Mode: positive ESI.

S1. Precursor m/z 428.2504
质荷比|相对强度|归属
84.0814|0.453|C5H10N+
86.0970|0.336|C5H12N+
129.1025|0.563|C6H13N2O+
141.1023|0.648|C7H13N2O+
169.0972|0.864|C8H13N2O2+
169.1335|1.000|C9H17N2O+
187.1079|0.705|C8H15N2O3+
197.1286|0.681|C10H17N2O2+
270.1169|0.388|
286.1761|0.673|C13H24N3O4+
Annotation: The ion is C19H34N5O6+. This ion alone may not settle the call. Retention time: 2.1 min.

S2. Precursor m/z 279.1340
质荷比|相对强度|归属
84.0814|0.183|C5H10N+
86.0970|0.189|C5H12N+
91.0548|0.065|C7H7+
116.0709|1.000|C5H10NO2+
119.0494|0.072|C8H7O+
129.1024|0.116|C6H13N2O+
136.0758|1.000|C8H10NO+
219.0568|0.070|
261.1230|0.100|C14H17N2O3+ (loss of H2O)
279.1346|0.592|precursor
Annotation: Likely formula C14H18N2O4 ([M+H]+, ion C14H19N2O4+). Likely class: Carboxylic acids and derivatives. Retention time: 2.1 min.
Candidates for C14H18N2O4 [M+H]+, with the chance of each: tyrosyl-proline, NC(Cc1ccc(O)cc1)C(=O)N1CCCC1C(=O)O: 0.30 | prolyltyrosine, O=C(O)C(Cc1ccc(O)cc1)NC(=O)C1CCCN1: 0.03 | none of these: 0.67

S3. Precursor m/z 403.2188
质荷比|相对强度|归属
84.0814|0.166|C5H10N+
86.0970|1.000|C5H12N+
129.1024|0.238|C6H13N2O+
148.0606|0.205|C5H10NO4+
157.1335|0.282|C8H17N2O+
173.0919|0.151|C7H13N2O3+
185.1285|0.147|C9H17N2O2+
185.1650|0.153|C10H21N2O+
201.0872|0.211|C8H13N2O4+
219.0977|0.224|C8H15N2O5+
Annotation: Likely formula C17H30N4O7 ([M+H]+, ion C17H31N4O7+). Likely class: Polypeptides. Retention time: 2.1 min.

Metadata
Source given for the study: environmental samples
Mass spectrometer: Q Exactive
Run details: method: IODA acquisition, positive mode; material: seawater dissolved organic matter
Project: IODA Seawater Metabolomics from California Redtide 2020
